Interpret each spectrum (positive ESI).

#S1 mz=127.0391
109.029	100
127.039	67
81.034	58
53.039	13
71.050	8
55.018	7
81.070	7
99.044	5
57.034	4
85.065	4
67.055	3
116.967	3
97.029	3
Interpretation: Ion formula C6H7O3+; adduct and structure open. Eluted at 2.6 min.
Peak formulas, by exact mass: 53.039 C4H5+ loss of C2H2O3 | 55.018 C3H3O+ loss of C3H4O2 | 71.050 C4H7O+ loss of C2O2 | 81.034 C5H5O+ loss of CH2O2 | 99.044 C5H7O2+ loss of CO | 109.029 C6H5O2+ loss of H2O | 127.039 precursor

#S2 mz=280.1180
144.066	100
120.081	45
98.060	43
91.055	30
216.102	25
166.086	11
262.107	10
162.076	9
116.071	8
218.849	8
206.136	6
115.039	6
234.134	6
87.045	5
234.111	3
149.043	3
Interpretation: Likely formula C14H17NO5 ([M+H]+, ion C14H18NO5+). Class: Carboxylic acids and derivatives. Eluted at 2.4 min.
Peak formulas, by exact mass: 87.045 C4H7O2+ loss of C10H11NO3 | 91.055 C7H7+ loss of C7H11NO5 | 98.060 C5H8NO+ loss of C9H10O4 | 115.039 C5H7O3+ loss of C9H11NO2 | 116.071 C5H10NO2+ loss of C9H8O3 | 120.081 C8H10N+ loss of C6H8O5 | 144.066 C6H10NO3+ loss of C8H8O2 | 162.076 C6H12NO4+ loss of C8H6O | 166.086 C9H12NO2+ loss of C5H6O3 | 216.102 C13H14NO2+ loss of CH2O2 + H2O
Possible structures for C14H17NO5 [M+H]+ (probability): 17% 2-[(2-phenylacetyl)amino]hexanedioic acid, O=C(O)CCCC(NC(=O)Cc1ccccc1)C(=O)O | 3% 5-[[(1S)-1-carboxy-2-phenylethyl]amino]-5-oxopentanoic acid, O=C(O)CCCC(=O)NC(Cc1ccccc1)C(=O)O | 80% other

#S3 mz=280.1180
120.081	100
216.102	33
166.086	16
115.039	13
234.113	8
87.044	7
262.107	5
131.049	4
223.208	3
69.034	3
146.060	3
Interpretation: Level 3: related to the [M+H]+ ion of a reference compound, CCC(=O)NC(Cc1ccccc1)C(=O)O, with +C2H2O2 (+58.0055 Da). So [M+H]+ of C14H17NO5. Treat the relationship as a lead only. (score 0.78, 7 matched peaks). Eluted at 2.8 min.
Peak formulas, by exact mass: 115.039 C5H7O3+ loss of C9H11NO2 | 120.081 C8H10N+ loss of C6H8O5 | 131.049 C9H7O+ loss of C5H11NO4 | 166.086 C9H12NO2+ loss of C5H6O3 | 234.113 C13H16NO3+ loss of CH2O2

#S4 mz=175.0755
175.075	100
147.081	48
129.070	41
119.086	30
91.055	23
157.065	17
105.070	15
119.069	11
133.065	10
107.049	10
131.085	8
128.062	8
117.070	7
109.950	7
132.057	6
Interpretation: Ion formula C11H11O2+; adduct and structure open. Eluted at 2.5 min.
Peak formulas, by exact mass: 91.055 C7H7+ loss of C4H4O2 | 105.070 C8H9+ loss of C3H2O2 | 107.049 C7H7O+ loss of C4H4O | 117.070 C9H9+ loss of C2H2O2 | 119.086 C9H11+ loss of C2O2 | 128.062 C10H8+• | 129.070 C10H9+ loss of CH2O2 | 131.085 C10H11+ loss of CO2 | 132.057 C9H8O+• | 133.065 C9H9O+ loss of C2H2O | 147.081 C10H11O+ loss of CO | 157.065 C11H9O+ loss of H2O | 175.075 precursor

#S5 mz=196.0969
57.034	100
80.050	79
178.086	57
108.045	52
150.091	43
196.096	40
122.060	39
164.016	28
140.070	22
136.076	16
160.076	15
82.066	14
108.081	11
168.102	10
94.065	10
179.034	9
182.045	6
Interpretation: Likely formula C10H13NO3 ([M+H]+, ion C10H14NO3+). Eluted at 2.8 min.
Peak formulas, by exact mass: 57.034 C3H5O+ loss of C7H9NO2 | 80.050 C5H6N+ loss of C5H8O3 | 82.066 C5H8N+ loss of C5H6O3 | 94.065 C6H8N+ loss of C4H6O3 | 108.045 C6H6NO+ loss of C4H8O2 | 108.081 C7H10N+ loss of C3H4O3 | 122.060 C7H8NO+ loss of C3H6O2 | 136.076 C8H10NO+ loss of C2H4O2 | 140.070 C7H10NO2+ loss of C3H4O | 150.091 C9H12NO+ loss of CH2O2 | 160.076 C10H10NO+ loss of 2 H2O | 168.102 C9H14NO2+ loss of CO | 178.086 C10H12NO2+ loss of H2O | 196.096 precursor
Possible structures for C10H13NO3 [M+H]+ (probability): 19% 3-(3-propanoylpyrrol-1-yl)propanoic acid, CCC(=O)c1ccn(CCC(=O)O)c1 | 4% 3-(4-ethyl-5-formyl-1H-pyrrol-3-yl)propanoic acid, CCc1c(CCC(=O)O)c[nH]c1C=O | 77% other

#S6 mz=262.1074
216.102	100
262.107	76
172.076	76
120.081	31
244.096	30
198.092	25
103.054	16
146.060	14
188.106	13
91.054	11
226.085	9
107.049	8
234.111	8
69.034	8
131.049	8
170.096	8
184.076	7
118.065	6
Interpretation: Ion formula C14H16NO4+; adduct and structure open. Eluted at 2.5 min.
Peak formulas, by exact mass: 69.034 C4H5O+ loss of C10H11NO3 | 91.054 C7H7+ loss of C7H9NO4 | 103.054 C8H7+ loss of C6H9NO4 | 107.049 C7H7O+ loss of C7H9NO3 | 118.065 C8H8N+ loss of C6H8O4 | 120.081 C8H10N+ loss of C6H6O4 | 131.049 C9H7O+ loss of C5H9NO3 | 146.060 C9H8NO+ loss of C5H8O3 | 172.076 C11H10NO+ loss of C3H6O3 | 184.076 C12H10NO+ loss of C2H6O3 | 188.106 C12H14NO+ loss of C2H2O3 | 198.092 C13H12NO+ loss of CH2O2 + H2O | 216.102 C13H14NO2+ loss of CH2O2 | 262.107 precursor

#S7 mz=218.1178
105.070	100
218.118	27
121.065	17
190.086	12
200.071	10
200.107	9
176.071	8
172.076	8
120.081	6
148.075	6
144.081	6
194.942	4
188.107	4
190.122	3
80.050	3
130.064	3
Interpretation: Ion formula C13H16NO2+; adduct and structure open. Eluted at 2.8 min.
Peak formulas, by exact mass: 105.070 C8H9+ loss of C5H7NO2 | 120.081 C8H10N+ loss of C5H6O2 | 121.065 C8H9O+ loss of C5H7NO | 144.081 C10H10N+ loss of C3H6O2 | 148.075 C9H10NO+ loss of C4H6O | 172.076 C11H10NO+ loss of C2H6O | 176.071 C10H10NO2+ loss of C3H6 | 188.107 C12H14NO+ loss of CH2O | 190.086 C11H12NO2+ loss of C2H4 | 200.107 C13H14NO+ loss of H2O | 218.118 precursor

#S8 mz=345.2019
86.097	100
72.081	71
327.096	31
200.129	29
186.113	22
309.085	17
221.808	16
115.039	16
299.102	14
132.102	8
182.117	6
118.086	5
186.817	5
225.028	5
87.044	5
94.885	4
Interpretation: Likely formula C16H28N2O6 ([M+H]+, ion C16H29N2O6+). Eluted at 2.7 min.
Peak formulas, by exact mass: 72.081 C4H10N+ | 86.097 C5H12N+ | 87.044 C4H7O2+ | 115.039 C5H7O3+ | 118.086 C5H12NO2+ | 132.102 C6H14NO2+ | 182.117 C10H16NO2+ loss of C6H13NO4 | 186.113 C9H16NO3+ loss of C7H13NO3 | 200.129 C10H18NO3+ loss of C6H11NO3

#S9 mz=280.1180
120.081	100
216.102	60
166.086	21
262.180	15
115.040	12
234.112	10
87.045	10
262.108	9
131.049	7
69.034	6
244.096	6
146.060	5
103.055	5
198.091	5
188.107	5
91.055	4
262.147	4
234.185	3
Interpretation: Likely formula C14H17NO5 ([M+H]+, ion C14H18NO5+). Class: Carboxylic acids and derivatives. Eluted at 2.7 min.
Peak formulas, by exact mass: 69.034 C4H5O+ | 87.045 C4H7O2+ loss of C10H11NO3 | 91.055 C7H7+ loss of C7H11NO5 | 103.055 C8H7+ loss of C6H11NO5 | 115.040 C5H7O3+ loss of C9H11NO2 | 120.081 C8H10N+ loss of C6H8O5 | 131.049 C9H7O+ loss of C5H11NO4 | 146.060 C9H8NO+ loss of C5H10O4 | 166.086 C9H12NO2+ loss of C5H6O3 | 188.107 C12H14NO+ loss of C2H4O4 | 198.091 C13H12NO+ loss of CH6O4 | 216.102 C13H14NO2+ loss of CH2O2 + H2O | 262.108 C14H16NO4+ loss of H2O
Possible structures for C14H17NO5 [M+H]+ (probability): 14% 5-[[(1S)-1-carboxy-2-phenylethyl]amino]-5-oxopentanoic acid, O=C(O)CCCC(=O)NC(Cc1ccccc1)C(=O)O | 4% CC(CC(=O)NC(Cc1ccccc1)C(=O)O)C(=O)O (in silico) | 4% CC(CC(=O)O)C(=O)NC(Cc1ccccc1)C(=O)O (in silico) | 78% other

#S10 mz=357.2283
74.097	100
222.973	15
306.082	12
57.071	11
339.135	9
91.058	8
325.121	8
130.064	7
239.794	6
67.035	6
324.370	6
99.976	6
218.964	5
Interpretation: No confident match or formula. Eluted at 2.5 min.

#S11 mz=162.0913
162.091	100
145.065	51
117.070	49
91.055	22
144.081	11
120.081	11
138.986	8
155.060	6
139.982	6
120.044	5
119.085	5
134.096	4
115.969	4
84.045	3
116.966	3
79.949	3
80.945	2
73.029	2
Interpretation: Ion formula C10H12NO+; adduct and structure open. Eluted at 2.8 min.
Peak formulas, by exact mass: 84.045 C4H6NO+ loss of C6H6 | 91.055 C7H7+ loss of C3H5NO | 117.070 C9H9+ loss of CH3NO | 119.085 C9H11+ loss of HNCO | 120.044 C7H6NO+ loss of C3H6 | 120.081 C8H10N+ loss of C2H2O | 134.096 C9H12N+ loss of CO | 144.081 C10H10N+ loss of H2O | 145.065 C10H9O+ loss of NH3 | 162.091 precursor

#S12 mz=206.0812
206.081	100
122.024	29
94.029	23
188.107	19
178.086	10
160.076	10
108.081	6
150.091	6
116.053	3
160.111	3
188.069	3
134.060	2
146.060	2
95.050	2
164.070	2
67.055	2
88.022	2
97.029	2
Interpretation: Ion formula C11H12NO3+; adduct and structure open. Eluted at 2.5 min.
Peak formulas, by exact mass: 67.055 C5H7+ loss of C6H5NO3 | 94.029 C5H4NO+ loss of C6H8O2 | 95.050 C6H7O+ loss of C5H5NO2 | 97.029 C5H5O2+ loss of C6H7NO | 108.081 C7H10N+ loss of C4H2O3 | 122.024 C6H4NO2+ loss of C5H8O | 134.060 C8H8NO+ loss of C3H4O2 | 146.060 C9H8NO+ loss of C2H4O2 | 150.091 C9H12NO+ loss of C2O2 | 160.076 C10H10NO+ loss of CH2O2 | 164.070 C9H10NO2+ loss of C2H2O | 178.086 C10H12NO2+ loss of CO | 206.081 precursor

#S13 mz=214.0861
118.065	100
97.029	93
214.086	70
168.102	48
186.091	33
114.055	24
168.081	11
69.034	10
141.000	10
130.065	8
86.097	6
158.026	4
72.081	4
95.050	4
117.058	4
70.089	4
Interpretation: Ion formula C13H12NO2+; adduct and structure open. May be an in-source fragment. Eluted at 2.6 min.
Peak formulas, by exact mass: 69.034 C4H5O+ loss of C9H7NO | 95.050 C6H7O+ loss of C7H5NO | 97.029 C5H5O2+ loss of C8H7N | 114.055 C5H8NO2+ loss of C8H4 | 118.065 C8H8N+ loss of C5H4O2 | 130.065 C9H8N+ loss of C4H4O2 | 168.081 C12H10N+ loss of CH2O2 | 186.091 C12H12NO+ loss of CO | 214.086 precursor

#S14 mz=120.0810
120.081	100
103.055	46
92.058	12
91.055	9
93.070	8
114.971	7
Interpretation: Ion formula C8H10N+; adduct and structure open. May be an in-source fragment. Eluted at 2.7 min.
Peak formulas, by exact mass: 91.055 C7H7+ loss of CH3N | 93.070 C7H9+ loss of HCN | 103.055 C8H7+ loss of NH3 | 120.081 precursor

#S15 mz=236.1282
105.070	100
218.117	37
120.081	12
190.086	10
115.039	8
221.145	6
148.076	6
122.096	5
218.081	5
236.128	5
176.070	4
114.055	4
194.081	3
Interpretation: Likely formula C13H17NO3 ([M+H]+, ion C13H18NO3+). Eluted at 2.8 min.
Peak formulas, by exact mass: 105.070 C8H9+ loss of C5H9NO3 | 115.039 C5H7O3+ loss of C8H11N | 120.081 C8H10N+ loss of C5H8O3 | 122.096 C8H12N+ loss of C5H6O3 | 148.076 C9H10NO+ loss of C4H8O2 | 190.086 C11H12NO2+ loss of C2H6O | 218.117 C13H16NO2+ loss of H2O | 236.128 precursor

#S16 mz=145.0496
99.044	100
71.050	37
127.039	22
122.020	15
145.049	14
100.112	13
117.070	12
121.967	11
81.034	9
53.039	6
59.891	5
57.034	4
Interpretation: Ion formula C6H9O4+; adduct and structure open. May be an in-source fragment. Eluted at 2.7 min.
Peak formulas, by exact mass: 53.039 C4H5+ loss of C2H4O4 | 57.034 C3H5O+ loss of C3H4O3 | 71.050 C4H7O+ loss of C2H2O3 | 81.034 C5H5O+ loss of CH2O2 + H2O | 99.044 C5H7O2+ loss of CH2O2 | 127.039 C6H7O3+ loss of H2O | 145.049 precursor

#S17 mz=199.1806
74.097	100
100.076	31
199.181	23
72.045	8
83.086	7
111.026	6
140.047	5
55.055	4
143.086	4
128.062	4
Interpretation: Likely formula C11H22N2O ([M+H]+, ion C11H23N2O+). Eluted at 2.6 min.
Peak formulas, by exact mass: 55.055 C4H7+ loss of C7H16N2O | 72.045 C3H6NO+ loss of C8H17N | 74.097 C4H12N+ loss of C7H11NO | 83.086 C6H11+ loss of C5H12N2O | 100.076 C5H10NO+ loss of C6H13N | 199.181 precursor
Possible structures for C11H22N2O [M+H]+ (probability): 20% 3-cyclohexyl-1,1-diethylurea, CCN(CC)C(=O)NC1CCCCC1 | 80% other

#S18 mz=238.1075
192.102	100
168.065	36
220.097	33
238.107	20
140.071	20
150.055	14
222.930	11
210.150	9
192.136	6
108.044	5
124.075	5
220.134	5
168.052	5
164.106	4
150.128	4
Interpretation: Likely formula C12H15NO4 ([M+H]+, ion C12H16NO4+). Eluted at 2.7 min.
Peak formulas, by exact mass: 108.044 C6H6NO+ loss of C6H10O3 | 124.075 C7H10NO+ loss of C5H6O3 | 140.071 C7H10NO2+ loss of C5H6O2 | 150.055 C8H8NO2+ loss of C4H8O2 | 168.065 C8H10NO3+ loss of C4H6O | 192.102 C11H14NO2+ loss of CH2O2 | 220.097 C12H14NO3+ loss of H2O | 238.107 precursor

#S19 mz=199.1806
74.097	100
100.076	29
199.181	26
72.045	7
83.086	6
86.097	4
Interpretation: Likely formula C11H22N2O ([M+H]+, ion C11H23N2O+). Class: Organic carbonic acids and derivatives. Eluted at 2.5 min.
Peak formulas, by exact mass: 72.045 C3H6NO+ loss of C8H17N | 74.097 C4H12N+ loss of C7H11NO | 83.086 C6H11+ loss of C5H12N2O | 86.097 C5H12N+ loss of C6H11NO | 100.076 C5H10NO+ loss of C6H13N | 199.181 precursor
Possible structures for C11H22N2O [M+H]+ (probability): 20% 3-cyclohexyl-1,1-diethylurea, CCN(CC)C(=O)NC1CCCCC1 | 80% other

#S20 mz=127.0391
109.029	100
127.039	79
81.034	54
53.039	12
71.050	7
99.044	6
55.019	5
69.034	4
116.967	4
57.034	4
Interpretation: Ion formula C6H7O3+; adduct and structure open. Eluted at 2.7 min.
Peak formulas, by exact mass: 53.039 C4H5+ loss of C2H2O3 | 55.019 C3H3O+ loss of C3H4O2 | 69.034 C4H5O+ loss of C2H2O2 | 71.050 C4H7O+ loss of C2O2 | 81.034 C5H5O+ loss of CH2O2 | 99.044 C5H7O2+ loss of CO | 109.029 C6H5O2+ loss of H2O | 127.039 precursor

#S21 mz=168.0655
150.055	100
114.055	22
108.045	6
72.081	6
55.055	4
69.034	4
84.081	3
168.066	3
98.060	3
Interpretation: Likely formula C8H9NO3 ([M+H]+, ion C8H10NO3+). Eluted at 2.4 min.
Peak formulas, by exact mass: 55.055 C4H7+ loss of C4H3NO3 | 108.045 C6H6NO+ loss of C2H4O2 | 114.055 C5H8NO2+ loss of C3H2O | 150.055 C8H8NO2+ loss of H2O | 168.066 precursor
Possible structures for C8H9NO3 [M+H]+ (probability): 6% 3-(5-hydroxy-2-pyridinyl)propanoic acid, O=C(O)CCc1ccc(O)cn1 | 5% 3-(5-formyl-1H-pyrrol-3-yl)propanoic acid, O=Cc1cc(CCC(=O)O)c[nH]1 | 4% 3-(3-hydroxy-2-pyridinyl)propanoic acid, O=C(O)CCc1ncccc1O | 3% 3-(5-formyl-1H-pyrrol-2-yl)propanoic acid, O=Cc1ccc(CCC(=O)O)[nH]1 | 82% other

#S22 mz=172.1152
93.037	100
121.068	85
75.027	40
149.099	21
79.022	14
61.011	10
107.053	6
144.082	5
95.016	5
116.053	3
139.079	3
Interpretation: Unknown. Eluted at 2.5 min.

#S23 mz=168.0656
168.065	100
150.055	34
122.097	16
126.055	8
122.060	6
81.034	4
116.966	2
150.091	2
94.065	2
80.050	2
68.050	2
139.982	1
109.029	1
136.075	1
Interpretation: Likely formula C8H9NO3 ([M+H]+, ion C8H10NO3+). Eluted at 2.7 min.
Peak formulas, by exact mass: 68.050 C4H6N+ loss of C4H4O3 | 80.050 C5H6N+ loss of C3H4O3 | 81.034 C5H5O+ loss of C3H5NO2 | 94.065 C6H8N+ loss of C2H2O3 | 122.060 C7H8NO+ loss of CH2O2 | 126.055 C6H8NO2+ loss of C2H2O | 150.055 C8H8NO2+ loss of H2O | 168.065 precursor

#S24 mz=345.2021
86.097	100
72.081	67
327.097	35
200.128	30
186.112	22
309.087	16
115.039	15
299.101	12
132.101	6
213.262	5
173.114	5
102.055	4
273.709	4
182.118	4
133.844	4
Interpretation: Likely formula C16H28N2O6 ([M+H]+, ion C16H29N2O6+). Class: Carboxylic acids and derivatives. Eluted at 2.8 min.
Peak formulas, by exact mass: 72.081 C4H10N+ | 86.097 C5H12N+ | 102.055 C4H8NO2+ | 115.039 C5H7O3+ | 132.101 C6H14NO2+ | 182.118 C10H16NO2+ loss of C6H13NO4 | 186.112 C9H16NO3+ loss of C7H13NO3 | 200.128 C10H18NO3+ loss of C6H11NO3

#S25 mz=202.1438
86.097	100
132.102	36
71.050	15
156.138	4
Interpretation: Likely formula C10H19NO3 ([M+H]+, ion C10H20NO3+). Class: Carboxylic acids and derivatives. Eluted at 2.7 min.
Peak formulas, by exact mass: 71.050 C4H7O+ loss of C6H13NO2 | 86.097 C5H12N+ loss of C5H8O3 | 132.102 C6H14NO2+ loss of C4H6O

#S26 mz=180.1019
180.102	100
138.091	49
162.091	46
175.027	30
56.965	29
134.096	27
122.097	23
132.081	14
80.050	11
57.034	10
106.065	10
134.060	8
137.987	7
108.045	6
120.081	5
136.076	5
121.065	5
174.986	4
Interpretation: Likely formula C10H13NO2 ([M+H]+, ion C10H14NO2+). Eluted at 2.8 min.
Peak formulas, by exact mass: 57.034 C3H5O+ loss of C7H9NO | 80.050 C5H6N+ loss of C5H8O2 | 106.065 C7H8N+ loss of C3H6O2 | 108.045 C6H6NO+ loss of C4H8O | 120.081 C8H10N+ loss of C2H4O2 | 121.065 C8H9O+ loss of C2H5NO | 122.097 C8H12N+ loss of C2H2O2 | 132.081 C9H10N+ loss of CH4O2 | 134.060 C8H8NO+ loss of C2H6O | 134.096 C9H12N+ loss of CH2O2 | 136.076 C8H10NO+ loss of C2H4O | 138.091 C8H12NO+ loss of C2H2O | 162.091 C10H12NO+ loss of H2O | 180.102 precursor

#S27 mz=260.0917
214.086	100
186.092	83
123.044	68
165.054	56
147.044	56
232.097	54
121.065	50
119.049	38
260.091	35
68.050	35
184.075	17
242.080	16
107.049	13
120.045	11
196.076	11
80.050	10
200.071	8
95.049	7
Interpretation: Likely formula C14H13NO4 ([M+H]+, ion C14H14NO4+). Eluted at 2.6 min.
Peak formulas, by exact mass: 68.050 C4H6N+ loss of C10H8O4 | 80.050 C5H6N+ loss of C9H8O4 | 95.049 C6H7O+ loss of C8H7NO3 | 107.049 C7H7O+ loss of C7H7NO3 | 119.049 C8H7O+ loss of C6H7NO3 | 120.045 C7H6NO+ loss of C7H8O3 | 121.065 C8H9O+ loss of C6H5NO3 | 123.044 C7H7O2+ loss of C7H7NO2 | 147.044 C9H7O2+ loss of C5H7NO2 | 165.054 C9H9O3+ loss of C5H5NO | 184.075 C12H10NO+ loss of C2H4O3 | 186.092 C12H12NO+ loss of C2H2O3 | 196.076 C13H10NO+ loss of CH2O2 + H2O | 200.071 C12H10NO2+ loss of C2H4O2 | 214.086 C13H12NO2+ loss of CH2O2 | 232.097 C13H14NO3+ loss of CO | 260.091 precursor
Possible structures for C14H13NO4 [M+H]+ (probability): 19% O=Cc1cccn1C(Cc1ccc(O)cc1)C(=O)O (in silico) | 81% other

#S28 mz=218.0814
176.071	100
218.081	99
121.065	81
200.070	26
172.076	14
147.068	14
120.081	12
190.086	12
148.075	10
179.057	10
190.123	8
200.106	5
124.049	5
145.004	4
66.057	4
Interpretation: Ion formula C12H12NO3+; adduct and structure open. Eluted at 2.6 min.
Peak formulas, by exact mass: 120.081 C8H10N+ loss of C4H2O3 | 121.065 C8H9O+ loss of C4H3NO2 | 147.068 C9H9NO+• | 148.075 C9H10NO+ loss of C3H2O2 | 172.076 C11H10NO+ loss of CH2O2 | 176.071 C10H10NO2+ loss of C2H2O | 179.057 C9H9NO3+• | 190.086 C11H12NO2+ loss of CO | 218.081 precursor

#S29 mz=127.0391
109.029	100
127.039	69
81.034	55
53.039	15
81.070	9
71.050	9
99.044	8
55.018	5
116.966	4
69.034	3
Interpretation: Ion formula C6H7O3+; adduct and structure open. Eluted at 2.5 min.
Peak formulas, by exact mass: 53.039 C4H5+ loss of C2H2O3 | 55.018 C3H3O+ loss of C3H4O2 | 71.050 C4H7O+ loss of C2O2 | 81.034 C5H5O+ loss of CH2O2 | 99.044 C5H7O2+ loss of CO | 109.029 C6H5O2+ loss of H2O | 127.039 precursor

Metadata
Listed for the study as a whole: Botrytis cinerea, Bacillus subtilis
Acquired on: Q Exactive HF
Study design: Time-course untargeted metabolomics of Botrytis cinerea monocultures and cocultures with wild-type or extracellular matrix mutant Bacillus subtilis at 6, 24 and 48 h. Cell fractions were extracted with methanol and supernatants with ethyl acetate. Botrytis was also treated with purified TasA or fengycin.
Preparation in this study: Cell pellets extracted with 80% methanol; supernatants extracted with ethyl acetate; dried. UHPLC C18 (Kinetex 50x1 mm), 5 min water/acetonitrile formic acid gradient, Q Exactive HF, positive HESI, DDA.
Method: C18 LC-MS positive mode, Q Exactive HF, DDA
Dataset: Botrytis-Bacillus - Interaction
